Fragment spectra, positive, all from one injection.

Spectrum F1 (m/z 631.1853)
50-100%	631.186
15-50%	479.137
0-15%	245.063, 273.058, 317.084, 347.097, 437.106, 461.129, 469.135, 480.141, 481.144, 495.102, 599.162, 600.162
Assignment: C25H36NaO17+; most likely C25H36O17 as [M+Na]+. No structure assigned. RT = 179 s.
Peak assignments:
631.186 C25H36NaO17+ (precursor)
599.162 C24H32NaO16+ loss of CH4O
495.102 C18H23O16+ loss of C7H13NaO
479.137 C17H28NaO14+ loss of C8H8O3
317.084 C11H18NaO9+

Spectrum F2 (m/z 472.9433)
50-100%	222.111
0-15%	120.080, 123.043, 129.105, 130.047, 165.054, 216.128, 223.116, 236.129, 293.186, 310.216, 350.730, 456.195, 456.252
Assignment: No confident match or formula. RT = 186 s

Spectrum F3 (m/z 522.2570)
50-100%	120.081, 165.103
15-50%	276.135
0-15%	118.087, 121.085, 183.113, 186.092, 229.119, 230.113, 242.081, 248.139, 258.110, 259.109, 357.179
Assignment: C24H36N5O8+; most likely C24H35N5O8 as [M+H]+. No structure assigned. RT = 187 s.
Peak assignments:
276.135 C14H18N3O3+
259.109 C14H15N2O3+
258.110 C10H16N3O5+
230.113 C9H16N3O4+
229.119 C10H17N2O4+
186.092 C12H12NO+
183.113 C9H15N2O2+
165.103 C9H13N2O+
120.081 C8H10N+
118.087 C5H12NO2+
Chance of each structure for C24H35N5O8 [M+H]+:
CC(C)C(NC(=O)C(CCC(=O)O)NC(=O)C(CCC(N)=O)NC(=O)C(N)Cc1ccccc1)C(=O)O (in silico) (0.21)
something else (0.79)

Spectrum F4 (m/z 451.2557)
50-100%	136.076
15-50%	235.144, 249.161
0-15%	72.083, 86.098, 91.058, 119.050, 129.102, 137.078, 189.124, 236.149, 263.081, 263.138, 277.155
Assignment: C22H35N4O6+; most likely C22H34N4O6 as [M+H]+. No structure assigned. Likely class: Polypeptides. RT = 194 s.
Peak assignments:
277.155 C15H21N2O3+ loss of C7H14N2O3
249.161 C14H21N2O2+
235.144 C13H19N2O2+
189.124 C8H17N2O3+
136.076 C8H10NO+

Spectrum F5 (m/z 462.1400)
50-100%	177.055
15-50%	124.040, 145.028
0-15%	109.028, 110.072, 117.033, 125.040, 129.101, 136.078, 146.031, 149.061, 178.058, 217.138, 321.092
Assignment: C22H24NO10+; most likely C22H23NO10 as [M+H]+. No structure assigned. RT = 197 s.
Peak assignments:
177.055 C10H9O3+
145.028 C9H5O2+
124.040 C6H6NO2+
Chance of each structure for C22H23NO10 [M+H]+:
COc1cc(C=CC(=O)OCC2OC(OC(=O)c3cccnc3)C(O)C(O)C2O)ccc1O (in silico) (0.10)
COc1cc(C=CC(=O)OCC2OC([n+]3cccc(C(=O)[O-])c3)C(O)C(O)C2O)ccc1O (in silico) (0.06)
something else (0.84)

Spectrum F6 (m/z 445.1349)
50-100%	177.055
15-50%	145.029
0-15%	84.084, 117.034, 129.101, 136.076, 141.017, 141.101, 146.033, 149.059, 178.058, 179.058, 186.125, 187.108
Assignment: C19H25O12+; most likely C19H24O12 as [M+H]+. No structure assigned. Likely class: Organooxygen compounds. RT = 207 s.
Peak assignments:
177.055 C10H9O3+
145.029 C9H5O2+
117.034 C8H5O+

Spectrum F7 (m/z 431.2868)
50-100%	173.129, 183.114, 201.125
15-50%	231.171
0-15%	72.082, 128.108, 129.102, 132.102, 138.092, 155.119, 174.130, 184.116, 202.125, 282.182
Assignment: C20H39N4O6+; most likely C20H38N4O6 as [M+H]+. No structure assigned. RT = 215 s.
Peak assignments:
282.182 C14H24N3O3+ loss of C6H15NO3
231.171 C11H23N2O3+
201.125 C9H17N2O3+
183.114 C9H15N2O2+
173.129 C8H17N2O2+
155.119 C8H15N2O+
138.092 C8H12NO+
132.102 C6H14NO2+
129.102 C6H13N2O+
128.108 C7H14NO+

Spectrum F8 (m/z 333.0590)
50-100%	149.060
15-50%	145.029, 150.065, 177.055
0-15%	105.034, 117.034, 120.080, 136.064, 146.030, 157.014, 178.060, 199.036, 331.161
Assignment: Unknown. RT = 226 s

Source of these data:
Source given for the study: food metagenome
Mass spectrometer: maXis
Study design: Untargeted LC-MS/MS metabolomics of a plate of diverse complex food samples from the Global FoodOmics project. Each run is a different food item extracted with ethanol; no treatment comparison is designed.
Preparation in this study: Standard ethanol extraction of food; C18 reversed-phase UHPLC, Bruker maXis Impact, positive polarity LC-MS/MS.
Sample metadata: material: food; food item: Potato; method: C18 RP-UHPLC, positive polarity, maXis Impact; extract: ethanol
Data set: GFOP - Food - Plate9 complex
MassIVE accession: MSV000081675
